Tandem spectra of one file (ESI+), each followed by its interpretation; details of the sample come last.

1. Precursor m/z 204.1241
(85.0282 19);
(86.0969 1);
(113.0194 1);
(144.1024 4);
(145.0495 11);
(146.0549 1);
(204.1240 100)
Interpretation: Ion formula C9H18NO4+; adduct and structure open. Confidence 1.00. Observed at 0.3 min.

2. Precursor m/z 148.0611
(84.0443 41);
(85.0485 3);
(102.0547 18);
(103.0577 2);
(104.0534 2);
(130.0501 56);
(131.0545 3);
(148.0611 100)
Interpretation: Ion formula C5H10NO4+; adduct and structure open. Class: Carboxylic acids and derivatives. Confidence 1.00. Observed at 0.3 min.

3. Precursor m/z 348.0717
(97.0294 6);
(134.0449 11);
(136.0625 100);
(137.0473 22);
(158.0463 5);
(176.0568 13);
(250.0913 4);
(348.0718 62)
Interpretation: [M+H]+ of C10H14N5O7P: adenosine 5'-monophosphate, Nc1ncnc2c1ncn2C1OC(COP(=O)(O)O)C(O)C1O, or an isomer much like it. Confidence 0.91. Observed at 0.4 min.
Possible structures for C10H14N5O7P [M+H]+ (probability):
adenosine 5'-monophosphate, Nc1ncnc2c1ncn2C1OC(COP(=O)(O)O)C(O)C1O: 0.37
2'-Adenylic acid, Nc1ncnc2c1ncn2C1OC(CO)C(O)C1OP(=O)(O)O: 0.06
3'-AMP, Nc1ncnc2c1ncn2C1OC(CO)C(OP(=O)(O)O)C1O: 0.05
Nc1ncnc2c1ncn2C1(O)OCC(OCP(=O)(O)O)C1O: 0.04
7-(5-O-phosphono-ribofuranosyl)-7H-purin-2-amine, N=c1nc2ncn(C3OC(COP(=O)(O)O)C(O)C3O)c2c[nH]1: 0.04
not listed: 0.44

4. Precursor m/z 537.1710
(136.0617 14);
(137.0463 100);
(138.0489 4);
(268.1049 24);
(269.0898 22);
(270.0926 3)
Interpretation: Ion formula C20H25N8O10+; adduct and structure open. Confidence 0.91. Observed at 0.6 min.
Possible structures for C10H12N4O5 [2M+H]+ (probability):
Inosine, O=c1nc[nH]c2c1ncn2C1OC(CO)C(O)C1O: 0.30
not listed: 0.70

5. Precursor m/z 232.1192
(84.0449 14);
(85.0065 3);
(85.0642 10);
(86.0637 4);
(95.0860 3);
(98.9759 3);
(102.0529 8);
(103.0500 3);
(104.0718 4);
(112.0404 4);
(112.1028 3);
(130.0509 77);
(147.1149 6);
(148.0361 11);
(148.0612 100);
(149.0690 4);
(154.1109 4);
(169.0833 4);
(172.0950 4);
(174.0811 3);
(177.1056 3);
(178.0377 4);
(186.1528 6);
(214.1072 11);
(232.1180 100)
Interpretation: C10H18NO5+; most likely C10H17NO5 as [M+H]+. No structure assigned. Confidence 0.94. Observed at 1.7 min.
Possible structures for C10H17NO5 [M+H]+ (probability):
2-(2-methylbutanoylamino)pentanedioic acid, CCC(C)C(=O)NC(CCC(=O)O)C(=O)O: 0.19
CC(C)CC(=O)NC(CCC(=O)O)C(=O)O: 0.17
Glu-C5:0, CCCCC(=O)NC(CCC(=O)O)C(=O)O (in silico): 0.09
not listed: 0.55

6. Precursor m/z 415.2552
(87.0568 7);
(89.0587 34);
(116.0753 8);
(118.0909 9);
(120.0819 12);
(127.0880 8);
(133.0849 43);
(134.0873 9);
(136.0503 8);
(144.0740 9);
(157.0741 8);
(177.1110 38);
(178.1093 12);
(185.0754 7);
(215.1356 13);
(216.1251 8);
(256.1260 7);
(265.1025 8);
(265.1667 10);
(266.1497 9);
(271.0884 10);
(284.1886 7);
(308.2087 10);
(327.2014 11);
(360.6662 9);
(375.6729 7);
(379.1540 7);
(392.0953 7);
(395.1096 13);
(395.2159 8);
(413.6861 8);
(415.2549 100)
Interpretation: No confident match or formula. Observed at 1.9 min.

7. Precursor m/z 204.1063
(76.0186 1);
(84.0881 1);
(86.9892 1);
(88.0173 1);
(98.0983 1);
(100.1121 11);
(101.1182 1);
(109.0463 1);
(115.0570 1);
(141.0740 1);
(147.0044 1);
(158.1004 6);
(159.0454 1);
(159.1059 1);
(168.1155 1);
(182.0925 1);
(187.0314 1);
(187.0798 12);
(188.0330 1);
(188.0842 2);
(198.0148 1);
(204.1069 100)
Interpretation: C9H18NO2S+; most likely C9H17NO2S as [M+H]+. No structure assigned. Confidence 0.97. Observed at 2.1 min.
Possible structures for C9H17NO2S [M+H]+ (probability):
2-pentyl-1,3-thiazolidine-4-carboxylic acid, CCCCCC1NC(C(=O)O)CS1: 0.25
2-pentan-2-yl-1,3-thiazolidine-4-carboxylic acid, CCCC(C)C1NC(C(=O)O)CS1: 0.10
CC(C)CCC1NC(C(=O)O)CS1 (in silico): 0.06
not listed: 0.59

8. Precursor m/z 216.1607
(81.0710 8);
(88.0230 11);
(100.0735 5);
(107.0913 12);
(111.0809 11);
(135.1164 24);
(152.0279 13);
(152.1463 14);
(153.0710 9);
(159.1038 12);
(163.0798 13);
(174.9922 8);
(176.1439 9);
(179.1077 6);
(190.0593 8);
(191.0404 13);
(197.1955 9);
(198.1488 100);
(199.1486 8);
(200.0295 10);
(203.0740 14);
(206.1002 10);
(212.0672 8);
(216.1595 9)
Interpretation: Ion formula C11H22NO3+; adduct and structure open. Confidence 0.97. Observed at 2.3 min.

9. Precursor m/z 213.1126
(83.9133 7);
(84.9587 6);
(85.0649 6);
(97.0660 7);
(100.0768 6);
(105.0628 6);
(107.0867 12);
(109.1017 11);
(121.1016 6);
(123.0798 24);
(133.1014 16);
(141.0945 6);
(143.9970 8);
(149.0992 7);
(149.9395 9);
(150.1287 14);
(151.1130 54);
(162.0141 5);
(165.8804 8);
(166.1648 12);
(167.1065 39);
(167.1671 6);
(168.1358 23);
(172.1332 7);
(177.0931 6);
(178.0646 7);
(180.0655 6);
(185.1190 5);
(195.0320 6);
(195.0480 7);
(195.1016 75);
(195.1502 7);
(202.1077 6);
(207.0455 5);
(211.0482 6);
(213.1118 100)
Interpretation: Ion formula C11H17O4+; adduct and structure open. Confidence 0.99. Observed at 2.5 min.
Possible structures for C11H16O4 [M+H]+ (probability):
CC12CC(O)C(O)C(C)(C)C1=CC(=O)O2 (in silico): 0.05
Felinone A, CC1CC2=C(CO1)C(=O)C(C)(O)C(O)C2: 0.05
not listed: 0.90

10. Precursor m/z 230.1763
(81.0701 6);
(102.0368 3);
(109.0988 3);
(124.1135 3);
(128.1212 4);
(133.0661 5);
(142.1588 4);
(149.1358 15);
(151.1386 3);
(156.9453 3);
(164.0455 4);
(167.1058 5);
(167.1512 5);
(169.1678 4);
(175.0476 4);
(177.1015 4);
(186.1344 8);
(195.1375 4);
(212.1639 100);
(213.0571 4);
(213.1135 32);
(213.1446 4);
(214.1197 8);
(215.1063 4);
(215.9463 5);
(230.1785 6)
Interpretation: Ion formula C12H24NO3+; adduct and structure open. Confidence 0.98. Observed at 2.5 min.

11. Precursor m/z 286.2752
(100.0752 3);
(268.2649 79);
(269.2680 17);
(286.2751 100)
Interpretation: C17H36NO2+; most likely C17H35NO2 as [M+H]+. No structure assigned. Confidence 0.92. Observed at 3.2 min.

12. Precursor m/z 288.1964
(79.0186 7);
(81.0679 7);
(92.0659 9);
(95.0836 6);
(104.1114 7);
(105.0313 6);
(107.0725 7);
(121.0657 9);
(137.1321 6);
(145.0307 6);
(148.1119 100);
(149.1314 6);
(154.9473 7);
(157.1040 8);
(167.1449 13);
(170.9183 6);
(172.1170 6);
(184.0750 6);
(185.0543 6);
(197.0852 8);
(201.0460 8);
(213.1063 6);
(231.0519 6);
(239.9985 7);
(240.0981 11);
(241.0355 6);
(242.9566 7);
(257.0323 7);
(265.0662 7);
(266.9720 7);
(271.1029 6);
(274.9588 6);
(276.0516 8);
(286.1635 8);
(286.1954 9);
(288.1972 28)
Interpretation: Ion formula C18H26NO2+; adduct and structure open. Confidence 0.94. Observed at 4.2 min.

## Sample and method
Organism or sample type: Mus musculus
Instrument: Bruker impact HD (Q-TOF)
Preparation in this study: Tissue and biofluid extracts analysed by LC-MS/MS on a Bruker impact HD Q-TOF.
Treatment: saline (vehicle control)
Material: maternal brain
Time: embryonic day 17.5
Data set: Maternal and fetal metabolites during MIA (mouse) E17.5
Tags: Microbiome, pregnancy, fetomaternal
